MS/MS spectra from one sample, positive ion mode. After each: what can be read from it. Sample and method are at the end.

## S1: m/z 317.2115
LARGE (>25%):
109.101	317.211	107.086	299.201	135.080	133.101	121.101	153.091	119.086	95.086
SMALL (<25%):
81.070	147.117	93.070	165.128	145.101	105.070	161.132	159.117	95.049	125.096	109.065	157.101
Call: C20H29O3+; most likely C20H28O3 as [M+H]+. No structure assigned. It comes off at 10.5 min.
Assigned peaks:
317.211 precursor
299.201 C20H27O2+
165.128 C11H17O+
161.132 C12H17+
157.101 C12H13+
153.091 C9H13O2+
147.117 C11H15+
125.096 C8H13O+
119.086 C9H11+
109.101 C8H13+
109.065 C7H9O+
107.086 C8H11+
105.070 C8H9+
95.086 C7H11+
95.049 C6H7O+
93.070 C7H9+
81.070 C6H9+

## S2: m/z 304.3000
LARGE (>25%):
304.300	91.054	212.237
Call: [M]+ of C21H38N: Benzododecinium, CCCCCCCCCCCC[N+](C)(C)Cc1ccccc1, or an isomer much like it. Class: Benzene and substituted derivatives. It comes off at 10.1 min.
Structure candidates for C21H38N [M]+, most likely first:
Benzododecinium, CCCCCCCCCCCC[N+](C)(C)Cc1ccccc1 (97%)
none of these (3%)
Assigned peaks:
304.300 precursor
212.237 C14H30N+
91.054 C7H7+

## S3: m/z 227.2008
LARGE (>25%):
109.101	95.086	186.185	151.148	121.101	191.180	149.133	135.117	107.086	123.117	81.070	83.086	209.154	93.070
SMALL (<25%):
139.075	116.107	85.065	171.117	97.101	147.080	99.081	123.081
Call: C14H27O2+; most likely C14H26O2 as [M+H]+. No structure assigned. It comes off at 9.8 min.
Assigned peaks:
191.180 C14H23+
151.148 C11H19+
149.133 C11H17+
123.117 C9H15+
123.081 C8H11O+
109.101 C8H13+
107.086 C8H11+
99.081 C6H11O+
97.101 C7H13+
95.086 C7H11+
93.070 C7H9+
85.065 C5H9O+
83.086 C6H11+
81.070 C6H9+

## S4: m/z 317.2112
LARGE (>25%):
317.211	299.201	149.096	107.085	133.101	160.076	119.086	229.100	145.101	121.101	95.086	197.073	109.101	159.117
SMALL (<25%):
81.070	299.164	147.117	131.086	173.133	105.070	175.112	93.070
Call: Ion formula C20H29O3+; adduct and structure open. It comes off at 9.8 min.
Assigned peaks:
317.211 precursor
299.201 C20H27O2+
175.112 C12H15O+
173.133 C13H17+
149.096 C10H13O+
147.117 C11H15+
131.086 C10H11+
119.086 C9H11+
109.101 C8H13+
107.085 C8H11+
105.070 C8H9+
95.086 C7H11+
93.070 C7H9+
81.070 C6H9+

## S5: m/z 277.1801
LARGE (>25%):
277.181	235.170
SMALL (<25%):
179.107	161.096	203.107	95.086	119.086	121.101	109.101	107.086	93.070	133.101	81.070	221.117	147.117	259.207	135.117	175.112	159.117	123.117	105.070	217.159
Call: Ion formula C17H25O3+; adduct and structure open. It comes off at 10.5 min.
Assigned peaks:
277.181 precursor
235.170 C15H23O2+
221.117 C13H17O3+
217.159 C15H21O+
203.107 C13H15O2+
179.107 C11H15O2+
175.112 C12H15O+
161.096 C11H13O+
147.117 C11H15+
135.117 C10H15+
123.117 C9H15+
119.086 C9H11+
109.101 C8H13+
107.086 C8H11+
105.070 C8H9+
95.086 C7H11+
93.070 C7H9+
81.070 C6H9+

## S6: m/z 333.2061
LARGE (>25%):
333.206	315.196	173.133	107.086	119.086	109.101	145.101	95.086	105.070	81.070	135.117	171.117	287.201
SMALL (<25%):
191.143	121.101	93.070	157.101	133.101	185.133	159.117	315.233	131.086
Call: Level 3: related to the [M+H]+ ion of Burrodin, C=C1C(=O)OC2CC(C)C3C(O)CC(=O)C3(C)CC12, with +C5H8 (+68.0626 Da). 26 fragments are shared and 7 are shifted. Ion C20H29O4+, neutral C20H28O4. The scaffold is a hypothesis. It comes off at 10.1 min.
Assigned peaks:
333.206 precursor
315.196 C20H27O3+
287.201 C19H27O2+
191.143 C13H19O+
185.133 C14H17+
173.133 C13H17+
157.101 C12H13+
135.117 C10H15+
131.086 C10H11+
119.086 C9H11+
109.101 C8H13+
107.086 C8H11+
105.070 C8H9+
95.086 C7H11+
93.070 C7H9+
81.070 C6H9+

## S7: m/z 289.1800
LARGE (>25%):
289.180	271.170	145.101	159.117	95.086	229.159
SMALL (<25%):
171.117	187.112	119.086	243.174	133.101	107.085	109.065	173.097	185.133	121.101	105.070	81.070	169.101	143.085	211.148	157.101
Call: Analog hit: Iloprost | CC#CCC(C)C(O)C=CC1C(O)CC2CC(=CCCCC(=O)O)CC21 | [M+H-H2O]+ | delta -54.0470 | -C4H6. (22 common, 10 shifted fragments) That gives C18H25O3+. Treat the relationship as a lead only. It comes off at 9.7 min.
Assigned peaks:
289.180 precursor
271.170 C18H23O2+
211.148 C16H19+
187.112 C13H15O+
185.133 C14H17+
173.097 C12H13O+
171.117 C13H15+
169.101 C13H13+
157.101 C12H13+
143.085 C11H11+
119.086 C9H11+
109.065 C7H9O+
107.085 C8H11+
105.070 C8H9+
95.086 C7H11+
81.070 C6H9+

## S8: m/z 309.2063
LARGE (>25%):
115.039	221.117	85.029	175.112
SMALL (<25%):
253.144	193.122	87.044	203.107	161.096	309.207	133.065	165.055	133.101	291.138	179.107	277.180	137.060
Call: Ion formula C18H29O4+; adduct and structure open. It comes off at 10.3 min.
Assigned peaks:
309.207 precursor
277.180 C17H25O3+
253.144 C14H21O4+
221.117 C13H17O3+
193.122 C12H17O2+
179.107 C11H15O2+
175.112 C12H15O+
165.055 C9H9O3+
161.096 C11H13O+
137.060 C8H9O2+
133.065 C9H9O+
115.039 C5H7O3+
87.044 C4H7O2+
85.029 C4H5O2+

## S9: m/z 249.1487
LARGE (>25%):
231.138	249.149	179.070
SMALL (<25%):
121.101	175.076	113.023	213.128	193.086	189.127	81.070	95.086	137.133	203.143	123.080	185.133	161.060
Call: C15H21O3+; most likely C15H20O3 as [M+H]+. No structure assigned. It comes off at 9.8 min.
Assigned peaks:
249.149 precursor
231.138 C15H19O2+
213.128 C15H17O+
203.143 C14H19O+
193.086 C11H13O3+
189.127 C13H17O+
185.133 C14H17+
179.070 C10H11O3+
175.076 C11H11O2+
161.060 C10H9O2+
137.133 C10H17+
123.080 C8H11O+
113.023 C5H5O3+
95.086 C7H11+
81.070 C6H9+

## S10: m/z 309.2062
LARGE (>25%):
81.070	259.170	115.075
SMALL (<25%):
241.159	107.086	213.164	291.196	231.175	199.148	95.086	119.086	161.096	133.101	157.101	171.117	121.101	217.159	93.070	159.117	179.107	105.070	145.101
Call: Ion formula C18H29O4+; adduct and structure open. It comes off at 10.2 min.
Assigned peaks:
291.196 C18H27O3+
259.170 C17H23O2+
241.159 C17H21O+
231.175 C16H23O+
217.159 C15H21O+
213.164 C16H21+
199.148 C15H19+
179.107 C11H15O2+
161.096 C11H13O+
157.101 C12H13+
119.086 C9H11+
115.075 C6H11O2+
107.086 C8H11+
105.070 C8H9+
95.086 C7H11+
93.070 C7H9+
81.070 C6H9+

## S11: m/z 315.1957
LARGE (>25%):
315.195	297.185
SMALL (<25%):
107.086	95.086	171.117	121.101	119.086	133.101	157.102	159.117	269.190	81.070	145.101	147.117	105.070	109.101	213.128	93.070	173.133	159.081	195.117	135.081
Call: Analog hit: 7-hydroxy-10-(hydroxymethyl)-4,8,11,15-tetramethylbicyclo[11.2.0]pentadeca-4,8,14-trien-6-one | CC1=CC(=O)C(O)C(C)=CC(CO)C(C)CC2C=C(C)C2CC1 | [M+H-H2O]+ | delta +13.9793 | +O -H2. 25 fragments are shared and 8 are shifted. Ion formula C20H27O3+. Probably CH2 oxidized to a carbonyl; the site is not known. Treat the relationship as a lead only. It comes off at 9.7 min.
Assigned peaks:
315.195 precursor
297.185 C20H25O2+
269.190 C19H25O+
213.128 C15H17O+
195.117 C15H15+
173.133 C13H17+
171.117 C13H15+
159.081 C11H11O+
157.102 C12H13+
147.117 C11H15+
119.086 C9H11+
109.101 C8H13+
107.086 C8H11+
105.070 C8H9+
95.086 C7H11+
93.070 C7H9+
81.070 C6H9+

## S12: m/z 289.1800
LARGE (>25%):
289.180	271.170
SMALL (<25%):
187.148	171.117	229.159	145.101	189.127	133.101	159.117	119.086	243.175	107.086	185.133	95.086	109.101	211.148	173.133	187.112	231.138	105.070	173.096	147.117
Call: Level 3: related to the [M+H-H2O]+ ion of 7-hydroxy-1,4a-dimethyl-9-oxo-7-propan-2-yl-2,3,4,4b,5,6,10,10a-octahydrophenanthrene-1-carboxylic acid, CC(C)C1(O)C=C2C(=O)CC3C(C)(C(=O)O)CCCC3(C)C2CC1, with -C2H4 (-28.0313 Da). (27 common, 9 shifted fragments) Ion formula C18H25O3+. The scaffold is a hypothesis. It comes off at 9.8 min.
Assigned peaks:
289.180 precursor
271.170 C18H23O2+
243.175 C17H23O+
211.148 C16H19+
189.127 C13H17O+
187.148 C14H19+
187.112 C13H15O+
185.133 C14H17+
173.133 C13H17+
173.096 C12H13O+
171.117 C13H15+
147.117 C11H15+
119.086 C9H11+
109.101 C8H13+
107.086 C8H11+
105.070 C8H9+
95.086 C7H11+

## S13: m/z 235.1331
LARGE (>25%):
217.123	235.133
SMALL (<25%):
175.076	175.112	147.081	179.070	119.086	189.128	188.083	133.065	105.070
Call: Ion formula C14H19O3+; adduct and structure open. It comes off at 10.2 min.
Assigned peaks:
235.133 precursor
217.123 C14H17O2+
189.128 C13H17O+
179.070 C10H11O3+
175.112 C12H15O+
175.076 C11H11O2+
147.081 C10H11O+
133.065 C9H9O+
119.086 C9H11+
105.070 C8H9+

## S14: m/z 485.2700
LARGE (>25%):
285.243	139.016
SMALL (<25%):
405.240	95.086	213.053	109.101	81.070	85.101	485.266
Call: Unassigned. It comes off at 9.7 min.

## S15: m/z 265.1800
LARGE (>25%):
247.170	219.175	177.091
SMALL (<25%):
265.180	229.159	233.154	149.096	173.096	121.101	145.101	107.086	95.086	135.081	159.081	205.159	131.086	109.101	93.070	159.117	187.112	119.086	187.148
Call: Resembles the [M+H]+ spectrum of 3,4-Dimethyl-5-pentyl-2-furanpropanoic acid (CCCCCc1oc(CCC(=O)O)c(C)c1C, m/z 239.1642); the precursor differs by +C2H2. 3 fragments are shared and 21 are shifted. That gives C16H24O3 ([M+H]+). The formula is firmer than the structure. It comes off at 9.7 min.
Assigned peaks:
265.180 precursor
247.170 C16H23O2+
229.159 C16H21O+
219.175 C15H23O+
177.091 C11H13O2+
149.096 C10H13O+
131.086 C10H11+
119.086 C9H11+
109.101 C8H13+
107.086 C8H11+
95.086 C7H11+
93.070 C7H9+

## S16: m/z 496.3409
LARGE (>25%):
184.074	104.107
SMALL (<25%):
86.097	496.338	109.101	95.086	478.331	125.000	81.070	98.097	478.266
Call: Level 3: LPC 16:0 | C24H50NO7P | [M+H]+. It comes off at 10.2 min.
Assigned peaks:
496.338 precursor
184.074 C5H15NO4P+
125.000 C2H6O4P+
109.101 C8H13+
104.107 C5H14NO+
98.097 C6H12N+
95.086 C7H11+
86.097 C5H12N+
81.070 C6H9+

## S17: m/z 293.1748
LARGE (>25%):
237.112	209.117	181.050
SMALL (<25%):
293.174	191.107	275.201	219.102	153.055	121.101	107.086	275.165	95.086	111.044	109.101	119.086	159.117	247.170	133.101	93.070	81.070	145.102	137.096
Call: Ion formula C17H25O4+; adduct and structure open. It comes off at 10.1 min.
Assigned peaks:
293.174 precursor
275.165 C17H23O3+
247.170 C16H23O2+
237.112 C13H17O4+
219.102 C13H15O3+
209.117 C12H17O3+
191.107 C12H15O2+
181.050 C9H9O4+
153.055 C8H9O3+
137.096 C9H13O+
119.086 C9H11+
111.044 C6H7O2+
109.101 C8H13+
107.086 C8H11+
95.086 C7H11+
93.070 C7H9+
81.070 C6H9+

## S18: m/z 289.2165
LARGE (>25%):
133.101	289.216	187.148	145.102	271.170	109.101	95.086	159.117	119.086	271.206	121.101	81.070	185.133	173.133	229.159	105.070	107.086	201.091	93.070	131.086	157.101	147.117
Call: Ion formula C19H29O2+; adduct and structure open. It comes off at 10.4 min.
Assigned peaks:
289.216 precursor
271.206 C19H27O+
229.159 C16H21O+
187.148 C14H19+
185.133 C14H17+
173.133 C13H17+
157.101 C12H13+
147.117 C11H15+
131.086 C10H11+
119.086 C9H11+
109.101 C8H13+
107.086 C8H11+
105.070 C8H9+
95.086 C7H11+
93.070 C7H9+
81.070 C6H9+

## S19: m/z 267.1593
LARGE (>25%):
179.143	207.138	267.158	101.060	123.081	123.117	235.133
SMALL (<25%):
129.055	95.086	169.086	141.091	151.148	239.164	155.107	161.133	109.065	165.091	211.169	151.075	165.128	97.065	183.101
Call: Ion formula C15H23O4+; adduct and structure open. It comes off at 10.2 min.
Assigned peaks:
267.158 precursor
239.164 C14H23O3+
235.133 C14H19O3+
211.169 C13H23O2+
207.138 C13H19O2+
183.101 C10H15O3+
179.143 C12H19O+
169.086 C9H13O3+
165.128 C11H17O+
165.091 C10H13O2+
161.133 C12H17+
155.107 C9H15O2+
151.148 C11H19+
151.075 C9H11O2+
141.091 C8H13O2+
129.055 C6H9O3+
123.117 C9H15+
123.081 C8H11O+
109.065 C7H9O+
101.060 C5H9O2+
97.065 C6H9O+
95.086 C7H11+

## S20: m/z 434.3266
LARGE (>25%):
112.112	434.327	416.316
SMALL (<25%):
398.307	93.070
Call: Ion formula C26H44NO4+; adduct and structure open. It comes off at 10.1 min.
Assigned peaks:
434.327 precursor
416.316 C26H42NO3+
112.112 C7H14N+
93.070 C7H9+

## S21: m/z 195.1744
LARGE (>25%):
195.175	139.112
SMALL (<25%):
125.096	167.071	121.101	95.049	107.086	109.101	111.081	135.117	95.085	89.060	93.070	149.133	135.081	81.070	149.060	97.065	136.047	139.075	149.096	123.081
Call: C13H23O+; most likely C13H22O as [M+H]+. No structure assigned. It comes off at 10.3 min.
Assigned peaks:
195.175 precursor
149.133 C11H17+
139.112 C9H15O+
135.117 C10H15+
125.096 C8H13O+
123.081 C8H11O+
111.081 C7H11O+
109.101 C8H13+
107.086 C8H11+
97.065 C6H9O+
95.085 C7H11+
95.049 C6H7O+
93.070 C7H9+
81.070 C6H9+

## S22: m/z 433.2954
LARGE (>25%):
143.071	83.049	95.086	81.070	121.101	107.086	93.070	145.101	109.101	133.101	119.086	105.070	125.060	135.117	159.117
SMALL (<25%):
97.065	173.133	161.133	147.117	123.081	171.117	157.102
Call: Ion formula C26H41O5+; adduct and structure open. It comes off at 10.2 min.
Assigned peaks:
173.133 C13H17+
171.117 C13H15+
161.133 C12H17+
157.102 C12H13+
147.117 C11H15+
143.071 C7H11O3+
135.117 C10H15+
125.060 C7H9O2+
123.081 C8H11O+
119.086 C9H11+
109.101 C8H13+
107.086 C8H11+
105.070 C8H9+
97.065 C6H9O+
95.086 C7H11+
93.070 C7H9+
83.049 C5H7O+
81.070 C6H9+

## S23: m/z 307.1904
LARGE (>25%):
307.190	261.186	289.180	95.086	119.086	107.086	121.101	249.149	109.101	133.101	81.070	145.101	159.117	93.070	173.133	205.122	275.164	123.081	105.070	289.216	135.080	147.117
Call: Ion formula C18H27O4+; adduct and structure open. It comes off at 9.8 min.
Assigned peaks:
307.190 precursor
289.180 C18H25O3+
275.164 C17H23O3+
261.186 C17H25O2+
249.149 C15H21O3+
205.122 C13H17O2+
173.133 C13H17+
147.117 C11H15+
123.081 C8H11O+
119.086 C9H11+
109.101 C8H13+
107.086 C8H11+
105.070 C8H9+
95.086 C7H11+
93.070 C7H9+
81.070 C6H9+

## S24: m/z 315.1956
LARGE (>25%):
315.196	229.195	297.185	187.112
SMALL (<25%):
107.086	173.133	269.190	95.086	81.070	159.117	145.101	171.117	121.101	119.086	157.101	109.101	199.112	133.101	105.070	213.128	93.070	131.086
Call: Ion formula C20H27O3+; adduct and structure open. Class: Prenol lipids. It comes off at 10.2 min.
Assigned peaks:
315.196 precursor
297.185 C20H25O2+
269.190 C19H25O+
229.195 C17H25+
213.128 C15H17O+
199.112 C14H15O+
187.112 C13H15O+
173.133 C13H17+
171.117 C13H15+
157.101 C12H13+
131.086 C10H11+
119.086 C9H11+
109.101 C8H13+
107.086 C8H11+
105.070 C8H9+
95.086 C7H11+
93.070 C7H9+
81.070 C6H9+

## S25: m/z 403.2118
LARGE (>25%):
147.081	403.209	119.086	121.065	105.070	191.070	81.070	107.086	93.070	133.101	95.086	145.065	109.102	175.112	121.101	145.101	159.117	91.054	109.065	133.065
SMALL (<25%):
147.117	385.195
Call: No annotation. It comes off at 9.8 min.

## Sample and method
Source given for the study: environmental samples
Acquired on: Q Exactive
Study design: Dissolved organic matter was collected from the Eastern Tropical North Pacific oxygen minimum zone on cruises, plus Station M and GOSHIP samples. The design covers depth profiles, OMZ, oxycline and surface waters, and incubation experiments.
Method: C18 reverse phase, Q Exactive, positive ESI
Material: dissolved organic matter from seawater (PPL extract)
Extract: solid phase extraction (PPL), methanol
Project: Lab ETNP 2017 and 2018
MassIVE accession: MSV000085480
